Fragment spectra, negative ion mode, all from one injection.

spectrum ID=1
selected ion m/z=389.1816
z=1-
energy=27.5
59.014(75.8) = C2H3O2-
71.014(14.9) = C3H3O2-
73.029(6.4) = C3H5O2-
83.014(3.5) = C4H3O2-
85.030(9.7) = C4H5O2-
89.024(7.1) = C3H5O3-
101.024(14.3) = C4H5O3-
113.024(9.2) = C5H5O3-
161.046(3.2) = C6H9O5-
166.027(4.0)
245.175(5.6)
389.181(100.0) = precursor
Annotation: Ion C18H29O9-, likely [M-H]- of C18H30O9; structure open. (p = 0.96).

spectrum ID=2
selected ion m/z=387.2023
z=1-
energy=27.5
57.034(2.9) = C3H5O-
58.006(2.2)
59.014(53.7) = C2H3O2-
71.014(36.2) = C3H3O2-
72.993(2.3) = C2HO3-
73.029(6.0) = C3H5O2-
83.014(4.1) = C4H3O2-
85.030(12.1) = C4H5O2-
87.009(2.3) = C3H3O3-
89.024(26.5) = C3H5O3-
95.014(3.2) = C5H3O2-
96.960(13.2)
101.024(26.6) = C4H5O3-
113.025(15.0) = C5H5O3-
119.035(12.4) = C4H7O4-
161.046(3.5) = C6H9O5-
225.150(12.6) = C13H21O3-
387.202(100.0) = precursor
Annotation: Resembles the [M-H]- spectrum of 2-(6-hydroxy-2,6-dimethylocta-2,7-dienoxy)-6-(hydroxymethyl)oxane-3,4,5-triol (C=CC(C)(O)CCC=C(C)COC1OC(CO)C(O)C(O)C1O, m/z 331.1762); the precursor differs by +C3H4O. So [M-H]- of C19H32O8.

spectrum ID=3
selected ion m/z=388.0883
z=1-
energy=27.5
61.988(100.0)
85.030(4.1) = C4H5O2-
Annotation: The ion is best explained as C15H18NO11-.

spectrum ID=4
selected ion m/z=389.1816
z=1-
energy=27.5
59.014(68.5) = C2H3O2-
71.014(32.4) = C3H3O2-
73.029(37.4) = C3H5O2-
83.014(10.6) = C4H3O2-
85.029(7.3) = C4H5O2-
89.024(8.3) = C3H5O3-
101.024(33.5) = C4H5O3-
109.066(3.2) = C7H9O-
113.024(9.5) = C5H5O3-
115.921(4.0)
116.929(6.3)
119.035(3.0) = C4H7O4-
135.046(5.1) = C8H7O2-
141.092(3.4) = C8H13O2-
153.056(3.5) = C8H9O3-
161.046(5.4) = C6H9O5-
167.071(11.6) = C9H11O3-
167.108(15.6) = C10H15O2-
180.890(5.5)
185.118(13.6) = C10H17O3-
209.081(6.0)
329.160(9.5)
347.171(24.1) = C16H27O8- (loss of C2H2O)
389.181(100.0) = precursor
Annotation: Composition C18H29O9-; not identified further. (p = 1.00).

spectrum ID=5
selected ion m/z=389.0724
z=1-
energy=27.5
57.034(12.9) = C3H5O-
59.014(6.4) = C2H3O2-
85.030(100.0) = C4H5O2-
129.019(9.5) = C5H5O4-
147.030(15.1) = C5H7O5-
191.020(22.2) = C6H7O7-
209.030(10.8) = C6H9O8-
Annotation: Ion C15H17O12-, likely [M-H]- of C15H18O12; structure open. Class: Organooxygen compounds. (p = 0.99).
Chance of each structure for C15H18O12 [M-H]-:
COc1cc(C(=O)OC(C(=O)O)C(O)C(O)C(O)C(=O)O)cc(OC)c1O (in silico) (0.21)
other (0.79)

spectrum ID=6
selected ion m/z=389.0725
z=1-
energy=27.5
57.034(12.3) = C3H5O-
59.014(6.7) = C2H3O2-
85.029(100.0) = C4H5O2-
129.020(11.0) = C5H5O4-
147.030(16.2) = C5H7O5-
191.020(23.5) = C6H7O7-
197.045(4.1) = C9H9O5-
209.030(9.7) = C6H9O8-
Annotation: Ion C15H17O12-, likely [M-H]- of C15H18O12; structure open. (p = 1.00).
Chance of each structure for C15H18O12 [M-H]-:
COc1cc(C(=O)OC(C(=O)O)C(O)C(O)C(O)C(=O)O)cc(OC)c1O (in silico) (0.21)
other (0.79)

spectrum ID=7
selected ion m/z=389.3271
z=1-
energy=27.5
59.014(100.0) = C2H3O2-
61.988(5.2)
Annotation: Formula only (level 4): C22H46O5, [M-H]-.

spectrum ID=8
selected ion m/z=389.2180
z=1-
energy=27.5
57.035(5.0) = C3H5O-
59.014(9.6) = C2H3O2-
71.014(13.1) = C3H3O2-
115.004(5.9) = C4H3O4-
127.113(5.6) = C8H15O-
227.129(4.0) = C12H19O4-
273.207(100.0) = C15H29O4-
274.211(7.9)
Annotation: Ion C19H33O8-, likely [M-H]- of C19H34O8; structure open. (p = 0.72).
Chance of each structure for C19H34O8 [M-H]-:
CC(O)C=CC1C(C)C(OC2OC(CO)C(O)C(O)C2O)C(O)CC1(C)C (0.06)
7,8-Dihydro-3b,6a-dihydroxy-alpha-ionol 9-glucoside, CC1=CC(O)CC(C)(C)C1(O)CCC(C)OC1OC(CO)C(O)C(O)C1O (0.04)
CC1CC(OC2OC(CO)C(O)C(O)C2O)CC(C)(C)C1C=CC(O)CO (0.03)
other (0.87)

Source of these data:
Organism listed for the study: Melia azedarach
Instrument: Q Exactive
Study: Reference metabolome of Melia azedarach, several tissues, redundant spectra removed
